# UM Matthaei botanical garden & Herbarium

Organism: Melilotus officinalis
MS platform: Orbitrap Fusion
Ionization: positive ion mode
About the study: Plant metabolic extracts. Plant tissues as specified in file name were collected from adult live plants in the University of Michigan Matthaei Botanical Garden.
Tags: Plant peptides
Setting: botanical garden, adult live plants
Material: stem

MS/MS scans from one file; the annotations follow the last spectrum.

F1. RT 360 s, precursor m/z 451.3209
95.0861 13 C7H11+
109.1016 19 C8H13+
121.1016 9 C9H13+
133.1014 9 C10H13+
145.1013 7 C11H13+
147.1170 9 C11H15+
149.1327 7 C11H17+
159.1171 11 C12H15+
161.1327 10 C12H17+
171.1169 7 C13H15+
173.1328 13 C13H17+
175.1484 7 C13H19+
185.1327 7 C14H17+
187.1484 9 C14H19+
189.1640 19 C14H21+
199.1484 7 C15H19+
201.1640 27 C15H21+
203.1797 15 C15H23+
215.1797 20 C16H23+
231.1382 8 C15H19O2+
433.3105 21 C30H41O2+
451.3210 100 C30H43O3+ precursor
F2. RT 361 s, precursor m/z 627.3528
95.0861 19 C7H11+
109.1017 25 C8H13+
121.1017 18 C9H13+
133.1014 17 C10H13+
135.1169 17 C10H15+
149.1327 34 C11H17+
159.1173 21 C12H15+
161.1326 19 C12H17+
175.1483 16 C13H19+
187.1483 18 C14H19+
189.1640 100 C14H21+
201.1641 30 C15H21+
203.1798 23 C15H23+
215.1798 22 C16H23+
231.1383 16 C15H19O2+
245.1541 18 C16H21O2+
275.1642 29 C17H23O3+
365.1955 32 C20H29O6+
433.3096 20 C30H41O2+
451.3207 95 C30H43O3+
609.3428 18 C36H49O8+
627.3538 21 C36H51O9+ precursor
F3. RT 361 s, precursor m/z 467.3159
95.0874 6
109.1030 6
111.0822 6
149.1327 6 C11H17+
159.1171 6 C12H15+
161.1327 5 C12H17+
201.1641 5 C15H21+
207.1015 7 C12H15O3+
233.1174 17 C14H17O3+
243.1383 8 C16H19O2+
245.1542 7 C16H21O2+
261.1487 12 C16H21O3+
273.1486 5 C17H21O3+
283.1709 6 C19H23O2+
299.1649 8 C19H23O3+
313.1797 6 C20H25O3+
403.2988 6 C29H39O+
409.2732 6 C27H37O3+
431.2951 10 C30H39O2+
437.3051 8 C29H41O3+
449.3055 72 C30H41O3+
467.3160 100 C30H43O4+ precursor
F4. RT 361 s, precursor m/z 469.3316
95.0861 46 C7H11+
109.1016 24 C8H13+
111.0808 32 C7H11O+
121.1015 23 C9H13+
135.1170 34 C10H15+
147.1170 23 C11H15+
149.1327 43 C11H17+
159.1172 27 C12H15+
161.1328 37 C12H17+
175.1485 32 C13H19+
177.1640 37 C13H21+
189.1638 34 C14H21+
199.1486 24 C15H19+
201.1640 28 C15H21+
203.1433 26 C14H19O+
207.1746 25 C14H23O+
245.1538 25 C16H21O2+
275.1644 30 C17H23O3+
433.3107 28 C30H41O2+
439.3215 32 C29H43O3+
451.3207 97 C30H43O3+
469.3317 100 C30H45O4+ precursor
F5. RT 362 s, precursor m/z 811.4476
85.0291 13 C4H5O2+
95.0861 14 C7H11+
109.1017 19 C8H13+
141.0185 50 C6H5O4+
145.0498 15 C6H9O4+
149.1328 16 C11H17+
159.0290 15 C6H7O5+
161.1326 13 C12H17+
163.1484 11 C12H19+
175.1482 11 C13H19+
177.1641 14 C13H21+
189.1641 14 C14H21+
201.1641 11 C15H21+
203.1797 23 C15H23+
215.1797 11 C16H23+
221.1539 60 C14H21O2+
261.1853 13 C17H25O2+
397.3107 25 C27H41O2+
419.3314 17
425.3416 30 C29H45O2+
437.3419 100 C30H45O2+
455.3526 62 C30H47O3+
F6. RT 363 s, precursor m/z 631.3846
95.0863 39 C7H11+
109.1017 29 C8H13+
121.1016 23 C9H13+
135.1167 24 C10H15+
147.1172 25 C11H15+
149.1329 35 C11H17+
159.0291 29
159.1172 27 C12H15+
161.1328 46 C12H17+
163.1484 22 C12H19+
175.1488 35 C13H19+
187.1486 25 C14H19+
189.1640 71 C14H21+
201.1642 25 C15H21+
203.1799 30 C15H23+
215.1790 27 C16H23+
221.1539 81 C14H21O2+
231.1752 23
249.1856 32 C16H25O2+
425.3414 24
437.3428 100 C30H45O2+
455.3537 29 C30H47O3+
F7. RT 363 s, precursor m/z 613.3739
95.0861 35 C7H11+
109.1017 44 C8H13+
119.0859 20 C9H11+
121.1014 28 C9H13+
135.1175 23 C10H15+
147.1169 21 C11H15+
149.1326 35 C11H17+
159.1170 19 C12H15+
161.1325 27 C12H17+
173.1326 20 C13H17+
175.1489 29 C13H19+
177.1640 23 C13H21+
187.1485 20 C14H19+
189.1645 56 C14H21+
201.1638 29 C15H21+
203.1796 40 C15H23+
213.1639 18 C16H21+
215.1796 25 C16H23+
221.1534 44
419.3309 31 C30H43O+
437.3413 100 C30H45O2+
613.3715 25 C36H53O8+ precursor
F8. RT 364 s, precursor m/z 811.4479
95.0858 14 C7H11+
109.1016 15 C8H13+
141.0182 42 C6H5O4+
149.1322 11 C11H17+
159.0295 11 C6H7O5+
159.1171 12 C12H15+
161.1323 13 C12H17+
163.0601 15 C6H11O5+
163.1479 14 C12H19+
189.1638 12 C14H21+
203.1803 28 C15H23+
207.1740 13 C14H23O+
215.1797 10 C16H23+
219.1384 12
221.1540 51 C14H21O2+
261.1854 10 C17H25O2+
397.3100 24 C27H41O2+
419.3326 17
425.3418 28 C29H45O2+
437.3416 100 C30H45O2+
455.3524 54 C30H47O3+
747.5988 17
F9. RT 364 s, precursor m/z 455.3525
95.0861 19 C7H11+
107.0860 13 C8H11+
109.1019 14 C8H13+
121.1016 14 C9H13+
133.1015 13 C10H13+
139.1120 22 C9H15O+
147.1170 14 C11H15+
149.1327 14 C11H17+
161.1325 21 C12H17+
173.1332 13 C13H17+
175.1486 19 C13H19+
187.1483 20 C14H19+
189.1637 14 C14H21+
201.1639 21 C15H21+
205.1589 17 C14H21O+
213.1640 15 C16H21+
219.1746 14 C15H23O+
231.1747 19 C16H23O+
285.2214 14 C20H29O+
419.3322 28 C30H43O+
437.3416 56 C30H45O2+
455.3525 100 C30H47O3+ precursor
F10. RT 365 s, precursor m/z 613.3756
95.0859 22 C7H11+
107.0861 15 C8H11+
109.1017 15 C8H13+
141.0182 20 C6H5O4+
147.1175 16 C11H15+
149.1326 19 C11H17+
161.1327 30 C12H17+
173.1330 24 C13H17+
175.1484 31 C13H19+
187.1484 38 C14H19+
189.1639 19 C14H21+
201.1640 28 C15H21+
205.1591 17 C14H21O+
213.1639 19 C16H21+
215.1791 19 C16H23+
219.1750 30 C15H23O+
231.1741 16 C16H23O+
379.2999 20 C27H39O+
419.3315 100 C30H43O+
437.3428 54 C30H45O2+
595.3657 37 C36H51O7+
613.3842 29
F11. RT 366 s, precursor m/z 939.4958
71.0499 6 C4H7O+
85.0291 22 C4H5O2+
111.0445 6 C6H7O2+
127.0394 4
129.0550 13 C6H9O3+
141.0185 18 C6H5O4+
145.0498 6 C6H9O4+
147.0654 5 C6H11O4+
159.0293 6 C6H7O5+
163.0601 5 C6H11O5+
187.1479 5 C14H19+
205.1590 5 C14H21O+
219.1752 8 C15H23O+
243.1745 5 C17H23O+
245.1899 5 C17H25O+
271.2058 4 C19H27O+
325.2529 4 C23H33O+
379.3001 6 C27H39O+
419.3310 38 C30H43O+
437.3418 100 C30H45O2+
455.3538 4
595.3636 16 C36H51O7+
F12. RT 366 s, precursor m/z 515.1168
51.9045 1
139.9236 1
176.0082 23 C7H5NaO4+•
227.0531 7 C8H12NaO6+
227.1669 1
267.0634 16 C14H12NaO4+
271.0428 16 C9H12NaO8+
363.0686 8 C15H16NaO9+
407.0586 3 C16H16NaO11+
424.0609 3 C16H17NaO12+•
427.1373 4
429.1179 12
453.1177 2 C22H22NaO9+
471.1271 34 C22H24NaO10+
515.1169 100 C23H24NaO12+ precursor
F13. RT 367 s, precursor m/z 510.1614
52.8957 4
85.0292 19 C4H5O2+
91.0548 100 C7H7+
97.0288 10 C5H5O2+
104.9941 5
105.0186 13 C3H5O4+
109.0291 8 C6H5O2+
127.0392 24 C6H7O3+
145.0498 19 C6H9O4+
159.0283 6 C6H7O5+
167.0344 6 C8H7O4+
239.2157 5
247.1712 6
272.8644 5
349.7511 5
423.3253 6
439.3263 6
451.3206 12
492.2293 9
F14. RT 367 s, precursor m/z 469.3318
95.0861 55 C7H11+
109.1016 31 C8H13+
111.0809 39 C7H11O+
135.1170 32 C10H15+
147.1170 28 C11H15+
149.1327 51 C11H17+
159.1169 30 C12H15+
161.1328 39 C12H17+
173.1326 28 C13H17+
175.1486 35 C13H19+
177.1640 43 C13H21+
189.1639 42 C14H21+
201.1641 37 C15H21+
203.1433 29 C14H19O+
207.1747 32 C14H23O+
217.1588 30 C15H21O+
245.1539 36 C16H21O2+
275.1649 30 C17H23O3+
433.3110 27 C30H41O2+
439.3210 40 C29H43O3+
451.3210 100 C30H43O3+
469.3319 86 C30H45O4+ precursor
F15. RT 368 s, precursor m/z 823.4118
141.0185 9 C6H5O4+
145.0496 3
159.0293 3
187.1488 4
189.1642 4
201.1640 7 C15H21+
207.1018 7 C12H15O3+
207.1747 3
219.1749 3
221.1177 10 C13H17O3+
233.1173 22 C14H17O3+
243.1384 6 C16H19O2+
261.1487 34 C16H21O3+
301.1799 3
375.3074 3
403.2997 3
409.2744 15 C27H37O3+
431.2947 7 C30H39O2+
437.3052 20 C29H41O3+
449.3055 78 C30H41O3+
467.3161 100 C30H43O4+
625.3364 12 C36H49O9+
F16. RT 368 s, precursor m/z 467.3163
95.0862 13 C7H11+
105.0340 9 C7H5O+
109.1018 9 C8H13+
111.0806 14 C7H11O+
159.1172 9 C12H15+
161.1323 10 C12H17+
173.1326 12 C13H17+
177.1638 10 C13H21+
187.1485 10 C14H19+
199.1477 9 C15H19+
201.1635 11 C15H21+
205.1593 9 C14H21O+
207.1018 19 C12H15O3+
215.1070 17 C14H15O2+
221.1186 10 C13H17O3+
233.1174 56 C14H17O3+
243.1384 28 C16H19O2+
261.1489 29 C16H21O3+
431.2949 9 C30H39O2+
437.3096 9
449.3054 63 C30H41O3+
467.3163 100 C30H43O4+ precursor
F17. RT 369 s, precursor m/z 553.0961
264.3297 3
305.0421 39 C16H10NaO5+
333.9184 8
333.9537 5
467.0950 83 C22H20NaO10+
509.1067 100 C24H22NaO11+
509.1819 3
553.0969 80 C25H22NaO13+ precursor
F18. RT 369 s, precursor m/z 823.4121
85.0290 9 C4H5O2+
97.0291 8 C5H5O2+
127.0392 7 C6H7O3+
141.0183 29 C6H5O4+
145.0501 10 C6H9O4+
163.0602 8 C6H11O5+
177.1646 7 C13H21+
187.1479 7 C14H19+
201.1640 12 C15H21+
207.1021 11 C12H15O3+
221.1170 14 C13H17O3+
233.1178 41 C14H17O3+
243.1380 12 C16H19O2+
261.1488 61 C16H21O3+
301.1789 9 C19H25O3+
375.3036 8 C28H39+
409.2741 21 C27H37O3+
431.2953 7 C30H39O2+
437.3059 21 C29H41O3+
449.3067 86 C30H41O3+
467.3164 100 C30H43O4+
673.8856 6
F19. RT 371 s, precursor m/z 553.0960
53.0046 3
77.9175 3
186.0734 4
305.0417 34 C16H10NaO5+
356.7375 5
467.0952 63 C22H20NaO10+
509.1062 100 C24H22NaO11+
553.0951 61 C25H22NaO13+ precursor
F20. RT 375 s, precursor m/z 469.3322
95.0861 92 C7H11+
107.0860 34 C8H11+
109.1014 52 C8H13+
111.0808 36 C7H11O+
119.0860 29 C9H11+
121.1016 34 C9H13+
135.1170 51 C10H15+
147.1171 33 C11H15+
149.1328 56 C11H17+
159.1169 32 C12H15+
161.1326 44 C12H17+
163.1483 31 C12H19+
173.1325 28 C13H17+
175.1483 42 C13H19+
177.1640 44
189.1642 45 C14H21+
201.1635 35 C15H21+
207.1746 32 C14H23O+
217.1590 27 C15H21O+
275.1642 57
451.3211 68 C30H43O3+
469.3314 100 C30H45O4+ precursor
F21. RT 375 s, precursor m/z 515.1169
159.0055 5 C7H4NaO3+
227.0522 1
267.0634 2
271.0421 2
321.0580 3
363.0689 26 C15H16NaO9+
407.0587 100 C16H16NaO11+
471.1263 3
515.1166 29 C23H24NaO12+ precursor
F22. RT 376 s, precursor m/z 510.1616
69.0342 6 C4H5O+
73.0292 5 C3H5O2+
81.0341 4 C5H5O+
85.0291 52 C4H5O2+
91.0548 100 C7H7+
97.0288 31 C5H5O2+
99.0447 9 C5H7O2+
105.0186 22 C3H5O4+
109.0291 19 C6H5O2+
127.0394 70 C6H7O3+
145.0498 53 C6H9O4+
147.0292 5 C5H7O5+
159.0293 20 C6H7O5+
179.0702 5 C10H11O3+
213.0390 7 C9H9O6+
218.1593 4
231.0500 13 C9H11O7+
304.1169 5 C16H18NO5+
408.3302 4
434.1765 4
F23. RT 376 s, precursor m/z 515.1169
159.0055 5 C7H4NaO3+
227.0534 1
267.0630 2
271.0437 2
321.0585 4
363.0691 24 C15H16NaO9+
407.0589 100 C16H16NaO11+
471.1282 4 C22H24NaO10+
515.1169 32 C23H24NaO12+ precursor
F24. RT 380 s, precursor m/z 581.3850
85.0289 2 C4H5O2+
95.0860 2 C7H11+
127.0391 5 C6H7O3+
129.0538 1 C6H9O3+
145.0497 2 C6H9O4+
161.1327 2 C12H17+
173.1324 2 C13H17+
175.1484 3 C13H19+
189.1639 4 C14H21+
203.1786 2 C15H23+
205.1590 2 C14H21O+
231.1737 5 C16H23O+
335.0301 1
379.3018 1 C27H39O+
401.3188 2 C30H41+
407.3309 2 C29H43O+
419.3311 5 C30H43O+
437.3416 15 C30H45O2+
481.0868 5
551.3745 4 C35H51O5+
563.3734 12 C36H51O5+
581.3841 100 C36H53O6+ precursor
F25. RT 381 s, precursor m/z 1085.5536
85.0291 21 C4H5O2+
95.0860 12 C7H11+
109.1015 14 C8H13+
127.0393 74 C6H7O3+
141.0187 12 C6H5O4+
145.0498 28 C6H9O4+
163.1485 12 C12H19+
177.1640 13 C13H21+
187.1482 14 C14H19+
189.1638 12 C14H21+
203.1795 15 C15H23+
215.1797 13 C16H23+
217.1954 21 C16H25+
229.1953 12 C17H25+
269.2267 10 C20H29+
363.3052 12 C27H39+
403.3362 30 C30H43+
421.3469 100 C30H45O+
439.3575 43 C30H47O2+
547.3785 12
565.3883 16
583.3986 11

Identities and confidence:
F1 (451.3209): Level 3: related to the [M+H]+ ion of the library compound, CC(=CCCC(C)C1CCC2(C)C3=CCC4C(C)(C)C(=O)CCC4(C)C3CCC12C)C(=O)O, with -H4 (-4.0313 Da). So [M+H]+ of C30H42O3. The link is tentative. Possibly an in-source product of F2.
F2 (627.3528): Composition C36H51O9+; not identified further. Confidence 0.99.
F3 (467.3159): Composition C30H43O4+; not identified further. May be an in-source fragment. Confidence 1.00.
F4 (469.3316): Composition C30H45O4+; not identified further. Class: Prenol lipids. May be an in-source fragment.
F5 (811.4476): Level 3: related to the [M+H]+ ion of (3beta,5xi,9xi)-3-{[2-O-(beta-D-Glucopyranosyl)-beta-D-glucopyranosyl]oxy}-23-hydroxyolean-12-en-28-oic acid, CC1(C)CCC2(C(=O)O)CCC3(C)C(=CCC4C5(C)CCC(OC6OC(CO)C(O)C(O)C6OC6OC(CO)C(O)C(O)C6O)C(C)(CO)C5CCC43C)C2C1, with +O -H2 (+13.9793 Da). Formula C42H66O15, [M+H]+. Most simply CH2 oxidized to a carbonyl, position undetermined. The link is tentative.
F6 (631.3846): Level 3: related to the [M+H]+ ion of a known compound, CC(=O)OCC1(C)C(OC(C)=O)CCC2(C)CC3CCC4=C(CC(=O)C5C4(C)CCC(OC(C)=O)C5(C)C)CC3(C)CC21, with +O2 (+31.9898 Da). Likely C36H54O9, observed as [M+H]+. The formula is firmer than the structure.
F7 (613.3739): Level 3: related to the [M+H]+ ion of a known compound, CC(=O)OCC1(C)C(OC(C)=O)CCC2(C)CC3CCC4C(=CC(=O)C5C(C)(C)C(OC(C)=O)CCC45C)CC3(C)CC21, with +O -H2 (+13.9793 Da). Likely C36H52O8, observed as [M+H]+. Treat the relationship as a lead only.
F8 (811.4479): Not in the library, but it fragments like (3beta,5xi,9xi)-3-{[2-O-(beta-D-Glucopyranosyl)-beta-D-glucopyranosyl]oxy}-23-hydroxyolean-12-en-28-oic acid (CC1(C)CCC2(C(=O)O)CCC3(C)C(=CCC4C5(C)CCC(OC6OC(CO)C(O)C(O)C6OC6OC(CO)C(O)C(O)C6O)C(C)(CO)C5CCC43C)C2C1) offset by +13.9793 = +O -H2. Ion C42H67O15+, neutral C42H66O15. The link is tentative.
F9 (455.3525): Composition C30H47O3+; not identified further.
F10 (613.3756): Composition C36H53O8+; not identified further.
F11 (939.4958): Composition C48H75O18+; not identified further. Confidence 0.98.
F12 (515.1168): C23H24NaO12+; most likely C23H24O12 as [M+Na]+. No structure assigned. Confidence 0.98.
F13 (510.1614): C23H28NO12+; most likely C23H24O12 as [M+NH4]+. No structure assigned. Confidence 0.96.
F14 (469.3318): Composition C30H45O4+; not identified further. May be an in-source fragment. Confidence 1.00.
F15 (823.4118): Composition C42H63O16+; not identified further.
Ranked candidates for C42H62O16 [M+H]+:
CC1(C(=O)O)CC(=O)C2(C)CCC3(C)C(=C2C1)C=CC1C2(C)CCC(OC4OC(C(=O)O)C(O)C(O)C4OC4OC(CO)C(O)C(O)C4O)C(C)(CO)C2CCC13C (in silico) (0.11)
not listed (0.89)
F16 (467.3163): Composition C30H43O4+; not identified further.
F17 (553.0961): Composition C25H22NaO13+; not identified further.
F18 (823.4121): Composition C42H63O16+; not identified further. Confidence 0.99.
Ranked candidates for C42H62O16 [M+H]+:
CC1(C(=O)O)CC(=O)C2(C)CCC3(C)C(=C2C1)C=CC1C2(C)CCC(OC4OC(C(=O)O)C(O)C(O)C4OC4OC(CO)C(O)C(O)C4O)C(C)(CO)C2CCC13C (in silico) (0.11)
not listed (0.89)
F19 (553.0960): Composition C25H22NaO13+; not identified further. Confidence 0.97.
F20 (469.3322): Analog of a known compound (CC(=CCCC(C)C1CCC2(C)C3=CCC4C(C)(C)C(=O)CCC4(C)C3CCC12C)C(=O)O); mass difference +13.9793, +O -H2. That gives C30H44O4 ([M+H]+). The link is tentative.
F21 (515.1169): C23H24NaO12+; most likely C23H24O12 as [M+Na]+. No structure assigned.
F22 (510.1616): C23H28NO12+; most likely C23H24O12 as [M+NH4]+. No structure assigned. Confidence 0.99.
F23 (515.1169): C23H24NaO12+; most likely C23H24O12 as [M+Na]+. No structure assigned. Confidence 0.94.
F24 (581.3850): Best ion formula, uncertain: C36H53O6+. Confidence 0.65.
F25 (1085.5536): Composition C54H85O22+; not identified further. Confidence 0.99.
